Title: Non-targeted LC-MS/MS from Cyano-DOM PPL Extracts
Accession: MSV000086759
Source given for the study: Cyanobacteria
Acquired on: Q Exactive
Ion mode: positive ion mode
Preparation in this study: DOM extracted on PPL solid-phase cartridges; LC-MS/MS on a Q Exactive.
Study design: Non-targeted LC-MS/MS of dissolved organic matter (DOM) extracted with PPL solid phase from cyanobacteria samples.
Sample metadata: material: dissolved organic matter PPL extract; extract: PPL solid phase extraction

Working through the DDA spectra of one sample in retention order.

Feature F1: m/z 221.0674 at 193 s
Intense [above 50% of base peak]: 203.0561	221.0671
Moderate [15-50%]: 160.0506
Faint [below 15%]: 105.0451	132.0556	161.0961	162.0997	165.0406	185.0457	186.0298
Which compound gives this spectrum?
C9H8N4O3, seen as [M+H]+. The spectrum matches 6-propionylpteridine-2,4(1H,3H)-dione, CCC(=O)c1cnc2[nH]c(=O)[nH]c(=O)c2n1 (MSI level 2). (Organoheterocyclic compounds / Pteridines and derivatives).
Peaks:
- 105.0451 = C6H5N2+
- 132.0556 = C7H6N3+ (loss of C2H3NO3)
- 160.0506 = C8H6N3O+ (loss of CH3NO2)
- 165.0406 = C6H5N4O2+ (*c1cnc2[nH]c(=O)[nH]c(=O)c2n1)
- 185.0457 = C9H5N4O+ (loss of 2 H2O)
- 203.0561 = C9H7N4O2+ (loss of H2O)
- 221.0671 = C9H9N4O3+ (precursor)

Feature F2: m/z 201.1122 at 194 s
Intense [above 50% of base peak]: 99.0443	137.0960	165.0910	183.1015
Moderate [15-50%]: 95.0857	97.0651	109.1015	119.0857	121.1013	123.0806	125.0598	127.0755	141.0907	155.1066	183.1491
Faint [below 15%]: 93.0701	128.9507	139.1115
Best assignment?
The ion is C10H17O4+. Estimated probability 1.00.
Peaks:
- 93.0701 = C7H9+
- 95.0857 = C7H11+
- 97.0651 = C6H9O+
- 99.0443 = C5H7O2+
- 109.1015 = C8H13+ (loss of C2H4O4)
- 119.0857 = C9H11+ (loss of CH6O4)
- 121.1013 = C9H13+ (loss of CH4O4)
- 123.0806 = C8H11O+ (loss of C2H6O3)
- 125.0598 = C7H9O2+ (loss of C3H8O2)
- 127.0755 = C7H11O2+ (loss of C3H6O2)
- 137.0960 = C9H13O+ (loss of CH2O2 + H2O)
- 139.1115 = C9H15O+ (loss of CH2O3)
- 141.0907 = C8H13O2+ (loss of C2H4O2)
- 155.1066 = C9H15O2+ (loss of CH2O2)
- 165.0910 = C10H13O2+ (loss of 2 H2O)
- 183.1015 = C10H15O3+ (loss of H2O)

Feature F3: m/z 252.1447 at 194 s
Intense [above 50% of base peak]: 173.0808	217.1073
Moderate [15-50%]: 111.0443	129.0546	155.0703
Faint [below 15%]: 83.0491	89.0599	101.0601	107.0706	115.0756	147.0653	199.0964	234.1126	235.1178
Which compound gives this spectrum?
The ion is C10H22NO6+. Estimated probability 1.00.
Peaks:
- 89.0599 = C4H9O2+
- 101.0601 = C5H9O2+
- 107.0706 = C4H11O3+
- 111.0443 = C6H7O2+
- 115.0756 = C6H11O2+
- 129.0546 = C6H9O3+
- 147.0653 = C6H11O4+
- 155.0703 = C8H11O3+ (loss of C2H11NO3)
- 173.0808 = C8H13O4+ (loss of C2H9NO2)
- 199.0964 = C10H15O4+ (loss of 2 H2O + NH3)
- 217.1073 = C10H17O5+ (loss of H2O + NH3)
- 235.1178 = C10H19O6+ (loss of NH3)

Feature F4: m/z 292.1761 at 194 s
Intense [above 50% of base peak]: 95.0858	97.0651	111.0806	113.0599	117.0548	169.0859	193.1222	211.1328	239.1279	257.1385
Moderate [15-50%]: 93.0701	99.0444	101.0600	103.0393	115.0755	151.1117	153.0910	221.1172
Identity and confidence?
Likely formula C13H22O6 ([M+NH4]+, ion C13H26NO6+). Estimated probability 0.85.
Peaks:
- 93.0701 = C7H9+
- 95.0858 = C7H11+
- 97.0651 = C6H9O+
- 99.0444 = C5H7O2+
- 101.0600 = C5H9O2+
- 103.0393 = C4H7O3+
- 111.0806 = C7H11O+
- 113.0599 = C6H9O2+
- 115.0755 = C6H11O2+
- 117.0548 = C5H9O3+
- 151.1117 = C10H15O+
- 153.0910 = C9H13O2+
- 193.1222 = C12H17O2+ (loss of CH9NO4)
- 211.1328 = C12H19O3+ (loss of CH7NO3)
- 221.1172 = C13H17O3+ (loss of H9NO3)
- 239.1279 = C13H19O4+ (loss of 2 H2O + NH3)
- 257.1385 = C13H21O5+ (loss of H2O + NH3)

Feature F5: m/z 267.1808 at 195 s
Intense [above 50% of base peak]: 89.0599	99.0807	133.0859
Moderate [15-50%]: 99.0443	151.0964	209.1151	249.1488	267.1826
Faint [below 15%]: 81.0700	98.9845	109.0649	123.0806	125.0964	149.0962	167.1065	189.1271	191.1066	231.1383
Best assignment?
Likely formula C12H26O6 ([M+H]+, ion C12H27O6+). Estimated probability 0.99.
Peaks:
- 81.0700 = C6H9+
- 89.0599 = C4H9O2+
- 99.0443 = C5H7O2+
- 99.0807 = C6H11O+
- 109.0649 = C7H9O+
- 123.0806 = C8H11O+
- 125.0964 = C8H13O+
- 133.0859 = C6H13O3+
- 149.0962 = C10H13O+
- 151.0964 = C6H15O4+
- 167.1065 = C10H15O2+
- 267.1826 = C12H27O6+ (precursor)

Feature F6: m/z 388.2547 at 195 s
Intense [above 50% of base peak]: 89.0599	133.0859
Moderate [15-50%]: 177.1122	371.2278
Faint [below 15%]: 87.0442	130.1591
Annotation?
Best structure, with high confidence: Octaethylene glycol, OCCOCCOCCOCCOCCOCCOCCOCCO (C16H34O9, [M+NH4]+). Likely class: Organooxygen compounds. Estimated probability 0.90.
Peaks:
- 87.0442 = C4H7O2+
- 89.0599 = C4H9O2+ (*CCOCCO)
- 133.0859 = C6H13O3+ (*CCOCCOCCO)
- 177.1122 = C8H17O4+ (*CCOCCOCCOCCO)
- 371.2278 = C16H35O9+ (loss of NH3)
Candidates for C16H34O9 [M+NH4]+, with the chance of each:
- 90% Octaethylene glycol, OCCOCCOCCOCCOCCOCCOCCOCCO
- 10% not listed

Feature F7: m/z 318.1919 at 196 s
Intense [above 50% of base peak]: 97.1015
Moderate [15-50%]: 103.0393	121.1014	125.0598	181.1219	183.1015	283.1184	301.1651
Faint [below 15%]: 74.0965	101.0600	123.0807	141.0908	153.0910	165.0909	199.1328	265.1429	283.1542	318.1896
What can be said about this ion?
Tentative composition C15H28NO6+. Estimated probability 0.89.
Peaks:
- 97.1015 = C7H13+
- 101.0600 = C5H9O2+
- 103.0393 = C4H7O3+
- 121.1014 = C9H13+
- 123.0807 = C8H11O+
- 125.0598 = C7H9O2+
- 141.0908 = C8H13O2+
- 153.0910 = C9H13O2+
- 165.0909 = C10H13O2+
- 181.1219 = C11H17O2+
- 183.1015 = C10H15O3+
- 199.1328 = C11H19O3+
- 265.1429 = C15H21O4+ (loss of 2 H2O + NH3)
- 283.1542 = C15H23O5+ (loss of H2O + NH3)
- 301.1651 = C15H25O6+ (loss of NH3)
- 318.1896 = C15H28NO6+ (precursor)

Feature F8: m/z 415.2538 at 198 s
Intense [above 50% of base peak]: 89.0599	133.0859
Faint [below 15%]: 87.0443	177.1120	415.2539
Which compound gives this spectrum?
[M+H]+ of C18H38O10. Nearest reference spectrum Nonaethylene glycol, OCCOCCOCCOCCOCCOCCOCCOCCOCCO; the fit is partial, so an isomer is as likely. Compound class: Organic oxygen compounds > Organooxygen compounds.
Peaks:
- 87.0443 = C4H7O2+
- 89.0599 = C4H9O2+
- 133.0859 = C6H13O3+
- 177.1120 = C8H17O4+
- 415.2539 = C18H39O10+ (precursor)
